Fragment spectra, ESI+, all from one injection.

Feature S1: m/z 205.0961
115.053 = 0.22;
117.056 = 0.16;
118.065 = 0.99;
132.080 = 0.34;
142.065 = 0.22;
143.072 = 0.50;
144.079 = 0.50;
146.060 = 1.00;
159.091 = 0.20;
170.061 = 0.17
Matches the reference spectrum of Tryptophan. Formula C11H12N2O2, ion [M+H]+, structure NC(Cc1c[nH]c2ccccc12)C(=O)O. tR 0.9 min.
Annotated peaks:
170.061 C11H8NO+ (H2O + NH3 lost)
159.091 C10H11N2+ tryptophan immonium
146.060 C9H8NO+ (C2H5NO lost)
144.079 C10H10N+ (CH3NO2 lost)
142.065 C10H8N+ (CH5NO2 lost)
132.080 C9H10N+ (C2H3NO2 lost)
118.065 C8H8N+ (C3H5NO2 lost)
115.053 C9H7+ (C2H6N2O2 lost)

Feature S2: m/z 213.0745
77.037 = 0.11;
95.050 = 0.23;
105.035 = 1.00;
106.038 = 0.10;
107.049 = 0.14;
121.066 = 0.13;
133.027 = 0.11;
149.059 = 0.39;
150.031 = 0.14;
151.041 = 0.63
Ion C10H13O5+, likely [M+H]+ of C10H12O5; structure open. Confidence 0.90. tR 0.9 min.
Annotated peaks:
151.041 C8H7O3+ (C2H6O2 lost)
149.059 C9H9O2+ (CH2O2 + H2O lost)
133.027 C8H5O2+ (C2H8O3 lost)
121.066 C8H9O+ (C2H4O4 lost)
107.049 C7H7O+ (C3H6O4 lost)
105.035 C7H5O+ (C3H8O4 lost)
95.050 C6H7O+ (C4H6O4 lost)
77.037 C6H5+ (C4H8O5 lost)

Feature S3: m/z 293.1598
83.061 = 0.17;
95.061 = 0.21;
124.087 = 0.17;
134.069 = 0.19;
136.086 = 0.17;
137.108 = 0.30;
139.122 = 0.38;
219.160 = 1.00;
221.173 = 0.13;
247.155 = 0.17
Ion formula C14H21N4O3+; adduct and structure open. Class: Carboxylic acids and derivatives. Confidence 0.99. tR 1.0 min.
Candidates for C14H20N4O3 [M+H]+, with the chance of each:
CC(C)CC1NC=CN(C(Cc2cnc[nH]2)C(=O)O)C1=O (in silico): 0.10
other: 0.90
Annotated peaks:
247.155 C13H19N4O+ (CH2O2 lost)
219.160 C12H19N4+ (C2H2O3 lost)
139.122 C8H15N2+ (C6H6N2O3 lost)
137.108 C8H13N2+ (C6H8N2O3 lost)
136.086 C7H10N3+ (C7H11NO3 lost)
124.087 C6H10N3+ (C8H11NO3 lost)
95.061 C5H7N2+ (C9H14N2O3 lost)
83.061 C4H7N2+

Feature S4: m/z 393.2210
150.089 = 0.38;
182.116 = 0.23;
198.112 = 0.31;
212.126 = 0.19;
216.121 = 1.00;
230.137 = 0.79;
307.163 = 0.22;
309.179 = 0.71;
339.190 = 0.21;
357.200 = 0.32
Ion C17H33N2O8+, likely [M+H]+ of C17H32N2O8; structure open. Confidence 0.97. tR 1.2 min.
Annotated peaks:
357.200 C17H29N2O6+ (2 H2O lost)
339.190 C17H27N2O5+ (3 H2O lost)
230.137 C11H20NO4+ (C6H13NO4 lost)
216.121 C10H18NO4+ (C7H15NO4 lost)
212.126 C11H18NO3+ (C6H15NO5 lost)
198.112 C10H16NO3+ (C7H17NO5 lost)
182.116 C10H16NO2+

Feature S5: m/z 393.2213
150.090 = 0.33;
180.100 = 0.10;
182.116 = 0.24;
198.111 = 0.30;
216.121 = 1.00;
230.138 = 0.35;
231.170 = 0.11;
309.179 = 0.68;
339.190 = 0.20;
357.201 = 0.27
Ion C17H33N2O8+, likely [M+H]+ of C17H32N2O8; structure open. Confidence 0.98. tR 1.3 min.
Annotated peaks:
357.201 C17H29N2O6+ (2 H2O lost)
339.190 C17H27N2O5+ (3 H2O lost)
309.179 C16H25N2O4+ (CH8O4 lost)
231.170 C11H23N2O3+ (C6H10O5 lost)
230.138 C11H20NO4+ (C6H13NO4 lost)
216.121 C10H18NO4+ (C7H15NO4 lost)
198.111 C10H16NO3+ (C7H17NO5 lost)
182.116 C10H16NO2+
150.090 C9H12NO+

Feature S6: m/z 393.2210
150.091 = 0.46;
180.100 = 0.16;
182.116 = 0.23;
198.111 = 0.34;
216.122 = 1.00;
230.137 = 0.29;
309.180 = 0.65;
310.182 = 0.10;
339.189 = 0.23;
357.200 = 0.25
Ion C17H33N2O8+, likely [M+H]+ of C17H32N2O8; structure open. Confidence 0.98. tR 1.3 min.
Annotated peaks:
357.200 C17H29N2O6+ (2 H2O lost)
309.180 C16H25N2O4+ (CH8O4 lost)
230.137 C11H20NO4+ (C6H13NO4 lost)
216.122 C10H18NO4+ (C7H15NO4 lost)
198.111 C10H16NO3+ (C7H17NO5 lost)
182.116 C10H16NO2+
150.091 C9H12NO+

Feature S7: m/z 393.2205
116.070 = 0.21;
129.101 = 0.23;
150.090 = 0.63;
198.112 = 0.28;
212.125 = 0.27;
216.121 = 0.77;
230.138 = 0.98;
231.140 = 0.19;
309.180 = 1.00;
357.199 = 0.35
Ion C17H33N2O8+, likely [M+H]+ of C17H32N2O8; structure open. Class: Carboxylic acids and derivatives. Confidence 0.94. tR 1.6 min.
Annotated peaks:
357.199 C17H29N2O6+ (2 H2O lost)
309.180 C16H25N2O4+ (CH8O4 lost)
230.138 C11H20NO4+ (C6H13NO4 lost)
198.112 C10H16NO3+ (C7H17NO5 lost)
150.090 C9H12NO+
129.101 C6H13N2O+
116.070 C5H10NO2+

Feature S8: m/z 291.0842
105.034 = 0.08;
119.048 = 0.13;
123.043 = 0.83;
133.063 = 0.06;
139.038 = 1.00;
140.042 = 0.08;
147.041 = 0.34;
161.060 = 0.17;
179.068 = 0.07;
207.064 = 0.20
[M+H]+, C15H14O6, Oc1cc(O)c2c(c1)OC(c1ccc(O)c(O)c1)C(O)C2, epicatechin [level 2] The isomer 3`,4,4`,5,7-Pentahydroxyflavan (Oc1cc(O)c2c(c1)OC(c1ccc(O)c(O)c1)CC2O) fits about as well. Belongs to Phenylpropanoids and polyketides / Flavonoids. tR 1.6 min.
Annotated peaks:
207.064 C11H11O4+ (C4H4O2 lost)
161.060 C10H9O2+ (C5H6O4 lost)
139.038 C7H7O3+ (C8H8O3 lost)
123.043 C7H7O2+ (C8H8O4 lost)
119.048 C8H7O+ (C7H8O5 lost)

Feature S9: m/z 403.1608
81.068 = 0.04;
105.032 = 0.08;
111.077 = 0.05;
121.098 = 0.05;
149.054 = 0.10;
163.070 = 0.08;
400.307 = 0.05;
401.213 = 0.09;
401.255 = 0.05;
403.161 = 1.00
No confident match or formula. tR 5.6 min.

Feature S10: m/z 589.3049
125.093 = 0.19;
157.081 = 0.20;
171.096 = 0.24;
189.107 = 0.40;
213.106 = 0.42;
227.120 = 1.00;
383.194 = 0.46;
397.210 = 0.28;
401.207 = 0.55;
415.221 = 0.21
Formula C28H38F2N8O4 ([M+H]+), rings plus double bonds: 13. No structure assigned. tR 5.6 min.
Annotated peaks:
171.096 C5H13F2N2O2+
157.081 C9H11F2+

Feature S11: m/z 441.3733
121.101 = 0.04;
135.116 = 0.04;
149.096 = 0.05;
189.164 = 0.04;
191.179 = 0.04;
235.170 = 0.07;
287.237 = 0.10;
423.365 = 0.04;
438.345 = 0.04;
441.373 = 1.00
[M+H]+ of C30H48O2. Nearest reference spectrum 11-oxo-alpha-amyrin, CC1CCC2(C)CCC3(C)C(=CC(=O)C4C5(C)CCC(O)C(C)(C)C5CCC43C)C2C1C; the fit is partial, so an isomer is as likely. tR 8.9 min.
Annotated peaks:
441.373 C30H49O2+ precursor
423.365 C30H47O+ (H2O lost)
287.237 C20H31O+ (C10H18O lost)
235.170 C15H23O2+
191.179 C14H23+
189.164 C14H21+
149.096 C10H13O+
135.116 C10H15+
121.101 C9H13+

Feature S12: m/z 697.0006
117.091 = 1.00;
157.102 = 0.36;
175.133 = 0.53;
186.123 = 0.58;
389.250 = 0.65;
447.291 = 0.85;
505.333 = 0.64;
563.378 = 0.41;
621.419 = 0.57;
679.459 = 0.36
Not annotated. tR 9.1 min.

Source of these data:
Organism: Homo sapiens
Mass spectrometer: maXis
Preparation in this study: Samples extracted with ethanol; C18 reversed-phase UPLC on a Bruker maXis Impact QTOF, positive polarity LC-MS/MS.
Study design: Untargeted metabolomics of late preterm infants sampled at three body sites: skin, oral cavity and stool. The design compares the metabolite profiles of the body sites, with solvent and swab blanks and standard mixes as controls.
Method: C18 RP-UPLC maXis Impact positive mode
Clinical group: healthy late preterm infant
Material: feces
